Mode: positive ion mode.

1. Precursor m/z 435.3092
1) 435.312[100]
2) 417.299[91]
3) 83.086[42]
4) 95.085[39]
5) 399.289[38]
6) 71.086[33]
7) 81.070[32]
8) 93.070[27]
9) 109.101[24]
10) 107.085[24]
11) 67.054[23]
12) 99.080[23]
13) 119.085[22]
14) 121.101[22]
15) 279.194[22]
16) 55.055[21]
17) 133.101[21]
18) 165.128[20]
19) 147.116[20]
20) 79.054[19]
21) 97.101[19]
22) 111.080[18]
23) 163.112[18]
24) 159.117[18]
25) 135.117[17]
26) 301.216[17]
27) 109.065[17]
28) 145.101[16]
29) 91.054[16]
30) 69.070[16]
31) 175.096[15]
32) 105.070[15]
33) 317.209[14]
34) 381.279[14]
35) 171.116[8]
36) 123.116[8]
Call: The ion is C26H43O5+. Observed at 5.8 min.
Peak formulas, by exact mass: 55.055 C4H7+; 67.054 C5H7+; 69.070 C5H9+; 71.086 C5H11+; 79.054 C6H7+; 81.070 C6H9+; 83.086 C6H11+; 91.054 C7H7+; 93.070 C7H9+; 95.085 C7H11+; 97.101 C7H13+; 99.080 C6H11O+; 105.070 C8H9+; 107.085 C8H11+; 109.065 C7H9O+; 109.101 C8H13+; 111.080 C7H11O+; 119.085 C9H11+; 121.101 C9H13+; 123.116 C9H15+; 133.101 C10H13+; 135.117 C10H15+; 145.101 C11H13+; 147.116 C11H15+; 159.117 C12H15+; 163.112 C11H15O+; 165.128 C11H17O+; 171.116 C13H15+; 175.096 C8H15O4+; 279.194 C17H27O3+; 301.216 C20H29O2+; 381.279 C26H37O2+; 399.289 C26H39O3+; 417.299 C26H41O4+; 435.312 C26H43O5+ precursor

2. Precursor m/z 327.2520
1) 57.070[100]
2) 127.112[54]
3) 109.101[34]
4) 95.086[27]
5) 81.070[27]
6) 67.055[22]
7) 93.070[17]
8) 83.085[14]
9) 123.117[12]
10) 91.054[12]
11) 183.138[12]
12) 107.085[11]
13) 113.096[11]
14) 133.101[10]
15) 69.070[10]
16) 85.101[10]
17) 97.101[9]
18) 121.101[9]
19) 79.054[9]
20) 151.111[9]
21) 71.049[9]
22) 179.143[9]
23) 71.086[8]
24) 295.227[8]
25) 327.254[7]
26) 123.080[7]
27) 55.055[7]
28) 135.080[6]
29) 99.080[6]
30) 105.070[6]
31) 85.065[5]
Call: Level 3: related to FA 18:2;O, with +CH2O (+30.0106 Da). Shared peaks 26, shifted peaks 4. Ion C19H35O4+, neutral C19H34O4. The scaffold is a hypothesis. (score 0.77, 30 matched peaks). Observed at 5.8 min.
Peak formulas, by exact mass: 55.055 C4H7+; 57.070 C4H9+; 67.055 C5H7+; 69.070 C5H9+; 71.049 C4H7O+; 71.086 C5H11+; 79.054 C6H7+; 81.070 C6H9+; 83.085 C6H11+; 85.065 C5H9O+; 85.101 C6H13+; 91.054 C7H7+; 93.070 C7H9+; 95.086 C7H11+; 97.101 C7H13+; 99.080 C6H11O+; 105.070 C8H9+; 107.085 C8H11+; 109.101 C8H13+; 113.096 C7H13O+; 121.101 C9H13+; 123.080 C8H11O+; 123.117 C9H15+; 127.112 C8H15O+; 133.101 C10H13+; 135.080 C9H11O+; 151.111 C10H15O+; 179.143 C12H19O+; 183.138 C11H19O2+; 327.254 C19H35O4+ precursor

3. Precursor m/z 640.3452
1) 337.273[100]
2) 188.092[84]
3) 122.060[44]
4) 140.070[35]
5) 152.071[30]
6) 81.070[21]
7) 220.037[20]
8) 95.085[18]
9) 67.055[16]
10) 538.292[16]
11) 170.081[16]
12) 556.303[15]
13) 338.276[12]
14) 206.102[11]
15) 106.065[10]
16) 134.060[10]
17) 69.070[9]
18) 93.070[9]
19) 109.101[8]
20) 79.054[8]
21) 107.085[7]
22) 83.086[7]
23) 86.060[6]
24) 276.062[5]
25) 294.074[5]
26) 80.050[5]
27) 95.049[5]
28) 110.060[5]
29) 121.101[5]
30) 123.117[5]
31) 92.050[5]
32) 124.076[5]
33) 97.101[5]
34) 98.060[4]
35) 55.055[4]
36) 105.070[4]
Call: Ion C29H55NO12P+, likely [M+H]+ of C29H54NO12P; structure open. Observed at 5.8 min.
Ranked candidates for C29H54NO12P [M+H]+: CCCCCC=CCC=CCCCCCCCC(=O)OCC(O)COP(=O)(O)OCCNCC1(O)OCC(O)C(O)C1O, p=39%; CCCCCC=CCC=CCCCCCCCC(=O)OC(CO)COP(=O)(O)OCCNCC1(O)OCC(O)C(O)C1O, p=27%; Hexosyl LPE 18:2, CCCCCC=CCC=CCCCCCCCC(=O)OC(CO)COP(=O)(O)OCCNC1OC(CO)C(O)C(O)C1O, p=6%; none of these, p=28%
Peak formulas, by exact mass: 55.055 C4H7+; 67.055 C5H7+; 69.070 C5H9+; 79.054 C6H7+; 80.050 C5H6N+; 81.070 C6H9+; 83.086 C6H11+; 86.060 C4H8NO+; 92.050 C6H6N+; 93.070 C7H9+; 95.049 C6H7O+; 95.085 C7H11+; 97.101 C7H13+; 98.060 C5H8NO+; 105.070 C8H9+; 106.065 C7H8N+; 107.085 C8H11+; 109.101 C8H13+; 110.060 C6H8NO+; 121.101 C9H13+; 122.060 C7H8NO+; 123.117 C9H15+; 124.076 C7H10NO+; 134.060 C8H8NO+; 140.070 C7H10NO2+; 152.071 C8H10NO2+; 170.081 C8H12NO3+; 188.092 C8H14NO4+; 206.102 C8H16NO5+; 220.037 C7H11NO5P+; 276.062 C10H15NO6P+; 294.074 C10H17NO7P+; 337.273 C21H37O3+; 538.292 C28H45NO7P+; 556.303 C28H47NO8P+

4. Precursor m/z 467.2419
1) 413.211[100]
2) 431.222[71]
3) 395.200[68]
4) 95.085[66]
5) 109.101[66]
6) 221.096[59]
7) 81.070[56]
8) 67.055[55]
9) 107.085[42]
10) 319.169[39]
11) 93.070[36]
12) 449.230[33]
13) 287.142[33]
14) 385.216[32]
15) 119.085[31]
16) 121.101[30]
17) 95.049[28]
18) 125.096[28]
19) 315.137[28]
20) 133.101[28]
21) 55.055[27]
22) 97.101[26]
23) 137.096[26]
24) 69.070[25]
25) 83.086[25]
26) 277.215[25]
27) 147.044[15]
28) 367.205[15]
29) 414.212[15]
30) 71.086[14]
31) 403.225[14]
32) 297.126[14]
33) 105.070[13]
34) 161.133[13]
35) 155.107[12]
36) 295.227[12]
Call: Ion formula probably C28H35O6+. Observed at 5.9 min.
Peak formulas, by exact mass: 55.055 C4H7+; 67.055 C5H7+; 69.070 C5H9+; 71.086 C5H11+; 81.070 C6H9+; 83.086 C6H11+; 93.070 C7H9+; 95.049 C6H7O+; 95.085 C7H11+; 97.101 C7H13+; 105.070 C8H9+; 107.085 C8H11+; 109.101 C8H13+; 119.085 C9H11+; 121.101 C9H13+; 125.096 C8H13O+; 133.101 C10H13+; 137.096 C9H13O+; 147.044 C9H7O2+; 155.107 C9H15O2+; 161.133 C12H17+; 221.096 C16H13O+; 277.215 C18H29O2+; 319.169 C22H23O2+; 367.205 C27H27O+; 385.216 C27H29O2+; 395.200 C28H27O2+; 403.225 C27H31O3+; 413.211 C28H29O3+; 431.222 C28H31O4+

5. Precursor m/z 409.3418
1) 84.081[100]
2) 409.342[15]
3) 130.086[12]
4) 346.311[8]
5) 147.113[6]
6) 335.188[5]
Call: Ion C24H45N2O3+, likely [M+H]+ of C24H44N2O3; structure open. Likely class: Carboxylic acids and derivatives. Observed at 6.0 min.
Peak formulas, by exact mass: 84.081 C5H10N+; 130.086 C6H12NO2+; 147.113 C6H15N2O2+; 346.311 C23H40NO+; 409.342 C24H45N2O3+ precursor

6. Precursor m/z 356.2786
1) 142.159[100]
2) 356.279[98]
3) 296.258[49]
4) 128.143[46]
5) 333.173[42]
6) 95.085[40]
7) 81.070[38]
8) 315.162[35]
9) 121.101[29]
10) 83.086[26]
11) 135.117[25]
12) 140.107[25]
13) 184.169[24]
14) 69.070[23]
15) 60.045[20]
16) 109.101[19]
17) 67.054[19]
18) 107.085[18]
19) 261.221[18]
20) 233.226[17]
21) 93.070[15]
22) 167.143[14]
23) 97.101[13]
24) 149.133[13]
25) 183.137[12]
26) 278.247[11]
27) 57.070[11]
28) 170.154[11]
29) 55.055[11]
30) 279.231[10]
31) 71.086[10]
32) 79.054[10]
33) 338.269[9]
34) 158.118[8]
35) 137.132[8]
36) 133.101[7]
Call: Ion C20H38NO4+, likely [M+H]+ of C20H37NO4; structure open. Observed at 6.0 min.
Peak formulas, by exact mass: 55.055 C4H7+; 57.070 C4H9+; 60.045 C2H6NO+; 67.054 C5H7+; 69.070 C5H9+; 71.086 C5H11+; 79.054 C6H7+; 81.070 C6H9+; 83.086 C6H11+; 93.070 C7H9+; 95.085 C7H11+; 97.101 C7H13+; 107.085 C8H11+; 109.101 C8H13+; 121.101 C9H13+; 128.143 C8H18N+; 133.101 C10H13+; 135.117 C10H15+; 137.132 C10H17+; 140.107 C8H14NO+; 142.159 C9H20N+; 149.133 C11H17+; 158.118 C8H16NO2+; 167.143 C11H19O+; 170.154 C10H20NO+; 183.137 C11H19O2+; 184.169 C11H22NO+; 233.226 C17H29+; 261.221 C18H29O+; 278.247 C18H32NO+; 279.231 C18H31O2+; 296.258 C18H34NO2+; 338.269 C20H36NO3+; 356.279 C20H38NO4+ precursor

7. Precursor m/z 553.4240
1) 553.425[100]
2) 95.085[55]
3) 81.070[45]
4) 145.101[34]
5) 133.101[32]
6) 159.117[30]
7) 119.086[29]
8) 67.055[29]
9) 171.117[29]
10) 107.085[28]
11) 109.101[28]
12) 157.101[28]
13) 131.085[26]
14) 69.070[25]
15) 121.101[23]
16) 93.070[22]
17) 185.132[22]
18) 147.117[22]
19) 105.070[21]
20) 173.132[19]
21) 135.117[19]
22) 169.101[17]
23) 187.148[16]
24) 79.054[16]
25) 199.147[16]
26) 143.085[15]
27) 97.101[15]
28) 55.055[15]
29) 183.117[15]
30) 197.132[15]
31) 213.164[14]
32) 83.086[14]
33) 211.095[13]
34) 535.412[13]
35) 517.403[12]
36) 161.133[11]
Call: Ion formula probably C36H57O4+. Observed at 6.0 min.
Peak formulas, by exact mass: 55.055 C4H7+; 67.055 C5H7+; 69.070 C5H9+; 79.054 C6H7+; 81.070 C6H9+; 83.086 C6H11+; 93.070 C7H9+; 95.085 C7H11+; 97.101 C7H13+; 105.070 C8H9+; 107.085 C8H11+; 109.101 C8H13+; 119.086 C9H11+; 121.101 C9H13+; 131.085 C10H11+; 133.101 C10H13+; 135.117 C10H15+; 143.085 C11H11+; 145.101 C11H13+; 147.117 C11H15+; 157.101 C12H13+; 159.117 C12H15+; 161.133 C12H17+; 169.101 C13H13+; 171.117 C13H15+; 173.132 C13H17+; 183.117 C14H15+; 185.132 C14H17+; 187.148 C14H19+; 197.132 C15H17+; 199.147 C15H19+; 213.164 C16H21+; 517.403 C36H53O2+; 535.412 C36H55O3+; 553.425 C36H57O4+ precursor

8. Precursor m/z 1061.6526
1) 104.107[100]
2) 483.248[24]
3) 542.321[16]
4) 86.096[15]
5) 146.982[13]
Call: The ion is C52H100N2NaO14P2+. Observed at 6.1 min.
Peak formulas, by exact mass: 86.096 C5H12N+; 104.107 C5H14NO+; 146.982 C2H5NaO4P+

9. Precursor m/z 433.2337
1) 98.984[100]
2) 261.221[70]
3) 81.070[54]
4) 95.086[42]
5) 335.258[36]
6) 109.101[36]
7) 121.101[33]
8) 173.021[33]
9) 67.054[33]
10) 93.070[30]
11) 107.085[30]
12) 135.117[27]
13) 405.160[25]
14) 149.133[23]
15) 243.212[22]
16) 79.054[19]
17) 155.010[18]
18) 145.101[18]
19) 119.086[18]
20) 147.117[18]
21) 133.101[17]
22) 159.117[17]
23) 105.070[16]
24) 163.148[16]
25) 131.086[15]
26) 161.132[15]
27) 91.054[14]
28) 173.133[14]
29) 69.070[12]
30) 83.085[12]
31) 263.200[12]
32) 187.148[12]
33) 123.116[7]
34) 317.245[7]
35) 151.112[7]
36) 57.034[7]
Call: Ion C21H38O7P+, likely [M+H]+ of C21H37O7P; structure open. Likely class: Glycerophospholipids. Observed at 6.1 min.
Peak formulas, by exact mass: 57.034 C3H5O+; 67.054 C5H7+; 69.070 C5H9+; 79.054 C6H7+; 81.070 C6H9+; 83.085 C6H11+; 91.054 C7H7+; 93.070 C7H9+; 95.086 C7H11+; 98.984 H4O4P+; 105.070 C8H9+; 107.085 C8H11+; 109.101 C8H13+; 119.086 C9H11+; 121.101 C9H13+; 123.116 C9H15+; 131.086 C10H11+; 133.101 C10H13+; 135.117 C10H15+; 145.101 C11H13+; 147.117 C11H15+; 149.133 C11H17+; 151.112 C10H15O+; 155.010 C3H8O5P+; 159.117 C12H15+; 161.132 C12H17+; 163.148 C12H19+; 173.021 C3H10O6P+; 173.133 C13H17+; 187.148 C14H19+; 261.221 C18H29O+; 263.200 C17H27O2+; 335.258 C21H35O3+

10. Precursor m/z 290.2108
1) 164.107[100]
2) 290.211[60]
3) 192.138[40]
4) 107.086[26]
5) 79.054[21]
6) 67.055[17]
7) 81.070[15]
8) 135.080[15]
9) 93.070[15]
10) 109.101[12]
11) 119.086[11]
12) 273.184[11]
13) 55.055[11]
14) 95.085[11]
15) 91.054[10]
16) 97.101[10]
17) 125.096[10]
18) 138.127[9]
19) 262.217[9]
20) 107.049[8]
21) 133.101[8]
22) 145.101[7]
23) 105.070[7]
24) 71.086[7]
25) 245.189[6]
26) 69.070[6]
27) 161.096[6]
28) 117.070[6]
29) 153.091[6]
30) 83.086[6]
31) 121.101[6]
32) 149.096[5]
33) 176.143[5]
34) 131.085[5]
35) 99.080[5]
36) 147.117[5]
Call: The ion is C18H28NO2+. Observed at 6.1 min.
Peak formulas, by exact mass: 55.055 C4H7+; 67.055 C5H7+; 69.070 C5H9+; 71.086 C5H11+; 79.054 C6H7+; 81.070 C6H9+; 83.086 C6H11+; 91.054 C7H7+; 93.070 C7H9+; 95.085 C7H11+; 97.101 C7H13+; 99.080 C6H11O+; 105.070 C8H9+; 107.049 C7H7O+; 107.086 C8H11+; 109.101 C8H13+; 117.070 C9H9+; 119.086 C9H11+; 121.101 C9H13+; 125.096 C8H13O+; 131.085 C10H11+; 133.101 C10H13+; 135.080 C9H11O+; 138.127 C9H16N+; 145.101 C11H13+; 147.117 C11H15+; 149.096 C10H13O+; 153.091 C9H13O2+; 161.096 C11H13O+; 164.107 C10H14NO+; 176.143 C12H18N+; 192.138 C12H18NO+; 245.189 C17H25O+; 262.217 C17H28NO+; 273.184 C18H25O2+; 290.211 C18H28NO2+ precursor

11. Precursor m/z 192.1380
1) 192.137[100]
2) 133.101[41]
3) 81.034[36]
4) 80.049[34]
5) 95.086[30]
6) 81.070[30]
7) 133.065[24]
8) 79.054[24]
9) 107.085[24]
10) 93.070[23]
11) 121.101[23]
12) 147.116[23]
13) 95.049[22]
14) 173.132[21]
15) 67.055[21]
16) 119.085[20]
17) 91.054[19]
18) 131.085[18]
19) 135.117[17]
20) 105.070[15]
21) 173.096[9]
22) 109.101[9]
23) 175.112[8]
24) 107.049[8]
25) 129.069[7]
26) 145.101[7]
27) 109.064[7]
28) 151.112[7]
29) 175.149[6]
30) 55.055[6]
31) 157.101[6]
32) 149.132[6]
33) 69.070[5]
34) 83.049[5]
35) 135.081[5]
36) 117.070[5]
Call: The ion is C12H18NO+. May be an in-source fragment of scan 10. Observed at 6.1 min.
Peak formulas, by exact mass: 55.055 C4H7+; 67.055 C5H7+; 69.070 C5H9+; 79.054 C6H7+; 80.049 C5H6N+; 81.034 C5H5O+; 81.070 C6H9+; 83.049 C5H7O+; 91.054 C7H7+; 93.070 C7H9+; 95.049 C6H7O+; 95.086 C7H11+; 105.070 C8H9+; 107.049 C7H7O+; 107.085 C8H11+; 109.064 C7H9O+; 109.101 C8H13+; 117.070 C9H9+; 119.085 C9H11+; 121.101 C9H13+; 129.069 C10H9+; 131.085 C10H11+; 133.065 C9H9O+; 133.101 C10H13+; 135.081 C9H11O+; 135.117 C10H15+; 145.101 C11H13+; 147.116 C11H15+; 149.132 C11H17+; 151.112 C10H15O+; 157.101 C12H13+; 175.112 C12H15O+; 192.137 C12H18NO+ precursor

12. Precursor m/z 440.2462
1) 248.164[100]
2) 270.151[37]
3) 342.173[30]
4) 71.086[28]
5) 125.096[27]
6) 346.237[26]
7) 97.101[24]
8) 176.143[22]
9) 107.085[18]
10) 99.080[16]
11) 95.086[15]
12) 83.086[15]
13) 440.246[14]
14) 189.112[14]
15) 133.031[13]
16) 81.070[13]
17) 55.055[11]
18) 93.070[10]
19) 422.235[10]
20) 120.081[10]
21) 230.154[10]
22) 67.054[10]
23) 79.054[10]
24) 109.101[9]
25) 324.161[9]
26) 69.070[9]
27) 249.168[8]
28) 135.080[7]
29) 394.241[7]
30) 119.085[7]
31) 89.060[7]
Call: The ion is C23H38NO5S+. Observed at 6.2 min.
Peak formulas, by exact mass: 55.055 C4H7+; 67.054 C5H7+; 69.070 C5H9+; 71.086 C5H11+; 79.054 C6H7+; 81.070 C6H9+; 83.086 C6H11+; 93.070 C7H9+; 95.086 C7H11+; 97.101 C7H13+; 99.080 C6H11O+; 107.085 C8H11+; 109.101 C8H13+; 119.085 C9H11+; 120.081 C8H10N+; 125.096 C8H13O+; 133.031 C5H9O2S+; 135.080 C9H11O+; 176.143 C12H18N+; 189.112 C9H17O4+; 230.154 C15H20NO+; 248.164 C15H22NO2+; 270.151 C14H24NO2S+; 342.173 C17H28NO4S+; 346.237 C21H32NO3+; 394.241 C22H36NO3S+; 422.235 C23H36NO4S+; 440.246 C23H38NO5S+ precursor

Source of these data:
Source given for the study: C57BL/6N
Acquired on: Q Exactive
Study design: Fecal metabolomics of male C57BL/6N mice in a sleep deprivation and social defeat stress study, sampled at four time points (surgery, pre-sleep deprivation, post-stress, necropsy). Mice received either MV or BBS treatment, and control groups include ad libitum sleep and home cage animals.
Extract: methanol-water (1:1)
Latitude and longitude as deposited: 42.06 N, 87.67 W
Material: control food
Method: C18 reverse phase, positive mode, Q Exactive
Time: pre sleep deprivation
Data set: ONR Primary - Stool
MassIVE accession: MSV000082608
